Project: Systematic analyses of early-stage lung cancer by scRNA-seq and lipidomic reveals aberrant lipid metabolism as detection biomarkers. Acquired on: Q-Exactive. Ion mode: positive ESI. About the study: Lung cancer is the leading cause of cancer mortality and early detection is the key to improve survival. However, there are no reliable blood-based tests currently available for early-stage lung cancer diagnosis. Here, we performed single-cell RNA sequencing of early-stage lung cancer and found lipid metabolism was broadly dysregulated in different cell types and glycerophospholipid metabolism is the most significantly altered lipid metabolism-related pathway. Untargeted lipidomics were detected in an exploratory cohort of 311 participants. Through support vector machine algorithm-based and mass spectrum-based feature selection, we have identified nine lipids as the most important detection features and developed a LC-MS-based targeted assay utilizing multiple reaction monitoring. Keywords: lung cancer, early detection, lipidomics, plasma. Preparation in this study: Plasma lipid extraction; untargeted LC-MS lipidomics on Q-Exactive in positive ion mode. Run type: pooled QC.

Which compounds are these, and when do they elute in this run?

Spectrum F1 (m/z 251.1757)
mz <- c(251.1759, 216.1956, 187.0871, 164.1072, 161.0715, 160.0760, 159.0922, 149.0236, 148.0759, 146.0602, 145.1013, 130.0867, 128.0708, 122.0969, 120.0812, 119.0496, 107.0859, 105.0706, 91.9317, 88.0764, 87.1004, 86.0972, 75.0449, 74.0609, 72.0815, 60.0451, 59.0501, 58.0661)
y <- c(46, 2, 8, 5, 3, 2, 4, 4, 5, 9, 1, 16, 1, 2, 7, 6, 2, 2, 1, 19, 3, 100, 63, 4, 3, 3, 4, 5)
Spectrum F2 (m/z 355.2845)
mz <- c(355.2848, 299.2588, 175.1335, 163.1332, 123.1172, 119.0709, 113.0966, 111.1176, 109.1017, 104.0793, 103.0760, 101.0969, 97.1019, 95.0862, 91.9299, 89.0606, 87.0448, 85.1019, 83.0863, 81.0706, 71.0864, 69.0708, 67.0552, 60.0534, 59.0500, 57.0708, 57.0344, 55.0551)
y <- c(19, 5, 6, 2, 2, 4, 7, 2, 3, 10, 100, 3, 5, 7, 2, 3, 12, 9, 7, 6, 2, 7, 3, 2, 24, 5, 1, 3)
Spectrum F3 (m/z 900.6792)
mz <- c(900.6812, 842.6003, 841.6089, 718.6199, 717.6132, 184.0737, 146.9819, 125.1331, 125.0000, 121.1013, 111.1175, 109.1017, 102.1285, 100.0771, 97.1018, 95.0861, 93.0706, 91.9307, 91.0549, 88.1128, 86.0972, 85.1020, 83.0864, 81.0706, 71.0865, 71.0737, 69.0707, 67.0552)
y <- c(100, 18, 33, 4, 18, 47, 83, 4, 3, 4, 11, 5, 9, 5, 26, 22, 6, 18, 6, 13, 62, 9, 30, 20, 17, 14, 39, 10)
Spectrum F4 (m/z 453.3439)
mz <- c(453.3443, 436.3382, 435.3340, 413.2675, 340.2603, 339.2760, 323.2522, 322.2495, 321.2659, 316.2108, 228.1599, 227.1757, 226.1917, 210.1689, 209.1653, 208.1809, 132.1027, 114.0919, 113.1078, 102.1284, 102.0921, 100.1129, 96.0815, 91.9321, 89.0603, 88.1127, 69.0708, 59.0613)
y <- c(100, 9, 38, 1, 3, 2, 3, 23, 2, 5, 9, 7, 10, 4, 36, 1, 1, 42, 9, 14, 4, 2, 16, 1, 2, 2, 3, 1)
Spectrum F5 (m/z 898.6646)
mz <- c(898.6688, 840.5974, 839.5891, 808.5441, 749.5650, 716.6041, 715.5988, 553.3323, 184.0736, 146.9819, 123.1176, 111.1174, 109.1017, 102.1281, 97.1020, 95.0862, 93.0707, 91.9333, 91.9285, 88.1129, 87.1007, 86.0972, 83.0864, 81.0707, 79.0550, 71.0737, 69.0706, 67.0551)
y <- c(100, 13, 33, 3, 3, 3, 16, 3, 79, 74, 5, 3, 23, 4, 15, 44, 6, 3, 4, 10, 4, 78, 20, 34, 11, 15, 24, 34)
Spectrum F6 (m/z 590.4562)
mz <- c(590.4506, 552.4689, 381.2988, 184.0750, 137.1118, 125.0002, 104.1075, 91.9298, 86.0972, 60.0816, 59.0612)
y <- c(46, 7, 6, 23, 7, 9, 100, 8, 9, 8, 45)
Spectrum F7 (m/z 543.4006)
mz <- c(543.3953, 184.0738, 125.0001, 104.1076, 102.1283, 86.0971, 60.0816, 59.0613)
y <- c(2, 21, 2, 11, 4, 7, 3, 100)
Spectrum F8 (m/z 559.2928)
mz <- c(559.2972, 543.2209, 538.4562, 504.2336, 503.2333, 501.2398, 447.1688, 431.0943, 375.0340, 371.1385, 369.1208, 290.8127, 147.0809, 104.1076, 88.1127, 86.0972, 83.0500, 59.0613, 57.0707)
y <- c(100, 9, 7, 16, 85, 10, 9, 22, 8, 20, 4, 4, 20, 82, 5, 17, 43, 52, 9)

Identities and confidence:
F1 (251.1757): Likely formula C14H22N2O2 ([M+H]+, ion C14H23N2O2+). Retention 1.81 min.
Peaks: 58.0661 C3H8N+ | 59.0501 C3H7O+ | 75.0449 C3H7O2+ | 86.0972 C5H12N+ | 88.0764 C4H10NO+ | 119.0496 C8H7O+ | 120.0812 C8H10N+ | 130.0867 C6H12NO2+ | 148.0759 C9H10NO+ | 164.1072 C10H14NO+ (C4H9NO lost) | 251.1759 precursor
F2 (355.2845): Ion formula C21H39O4+; adduct and structure open. Possibly formed in the source. Retention 3.03 min.
Peaks: 57.0708 C4H9+ | 59.0500 C3H7O+ | 69.0708 C5H9+ | 81.0706 C6H9+ | 83.0863 C6H11+ | 85.1019 C6H13+ | 87.0448 C4H7O2+ | 95.0862 C7H11+ | 97.1019 C7H13+ | 103.0760 C5H11O2+ | 113.0966 C7H13O+ | 175.1335 C9H19O3+ | 299.2588 C18H35O3+ (C3H4O lost) | 355.2848 precursor
F3 (900.6792): Lipid PC O-44:5 (C52H96NO7P, [M+Na]+); chains and positions are not fixed. This ion alone may not settle the call. Retention 14.40 min.
Peaks: 67.0552 C5H7+ | 69.0707 C5H9+ | 71.0865 C5H11+ | 81.0706 C6H9+ | 83.0864 C6H11+ | 85.1020 C6H13+ | 86.0972 C5H12N+ | 88.1128 C5H14N+ | 91.0549 C7H7+ | 93.0706 C7H9+ | 95.0861 C7H11+ | 97.1018 C7H13+ | 100.0771 C5H10NO+ | 102.1285 C6H16N+ | 109.1017 C8H13+ | 111.1175 C8H15+ | 121.1013 C9H13+ | 125.1331 C9H17+ | 146.9819 C2H5NaO4P+ | 841.6089 C49H87NaO7P+ (C3H9N lost) | 900.6812 precursor
F4 (453.3439): Ion formula C24H45N4O4+; adduct and structure open. Likely class: Lactams. Retention 1.70 min.
Peaks: 69.0708 C5H9+ | 88.1127 C5H14N+ | 96.0815 C6H10N+ | 100.1129 C6H14N+ | 102.0921 C5H12NO+ | 102.1284 C6H16N+ | 113.1078 C6H13N2+ | 114.0919 C6H12NO+ | 209.1653 C12H21N2O+ | 226.1917 C12H24N3O+ | 227.1757 C12H23N2O2+ | 228.1599 C12H22NO3+ | 321.2659 C18H33N4O+ | 322.2495 C18H32N3O2+ | 339.2760 C18H35N4O2+ | 340.2603 C18H34N3O3+ | 435.3340 C24H43N4O3+ (H2O lost) | 453.3443 precursor
F5 (898.6646): Ion formula C52H94NNaO7P+; adduct and structure open. Likely class: Glycerophospholipids. This ion alone may not settle the call. Retention 13.88 min.
Peaks: 67.0551 C5H7+ | 69.0706 C5H9+ | 79.0550 C6H7+ | 81.0707 C6H9+ | 83.0864 C6H11+ | 86.0972 C5H12N+ | 88.1129 C5H14N+ | 93.0707 C7H9+ | 95.0862 C7H11+ | 97.1020 C7H13+ | 102.1281 C6H16N+ | 109.1017 C8H13+ | 111.1174 C8H15+ | 123.1176 C9H15+ | 146.9819 C2H5NaO4P+ | 840.5974 C48H84NNaO7P+ (C4H10 lost) | 898.6688 precursor
F6 (590.4562): Ion formula C32H65NO6P+; adduct and structure open. Likely class: Glycerophospholipids. Retention 7.59 min.
Peaks: 60.0816 C3H10N+ | 86.0972 C5H12N+ | 104.1075 C5H14NO+ | 125.0002 C2H6O4P+ | 184.0750 C5H15NO4P+ | 590.4506 precursor
F7 (543.4006): Ion formula C29H55N2O7+; adduct and structure open. This ion alone may not settle the call. Retention 3.39 min.
Peaks: 59.0613 C2H7N2+ | 86.0971 C5H12N+ | 104.1076 C5H14NO+ | 184.0738 C9H12O4+•
F8 (559.2928): Formula C35H37F3N2O ([M+H]+), rings plus double bonds: 17. No structure assigned. Retention 3.95 min.
Peaks: 57.0707 C4H9+ | 59.0613 C2H7N2+ | 83.0500 C5H7O+ | 86.0972 C5H12N+ | 88.1127 C5H14N+ | 104.1076 C5H14NO+ | 147.0809 C10H11O+ | 447.1688 C27H22F3N2O+ | 501.2398 C33H32F3O+ (C2H6N2 lost) | 503.2333 C31H30F3N2O+ (C4H8 lost) | 559.2972 precursor
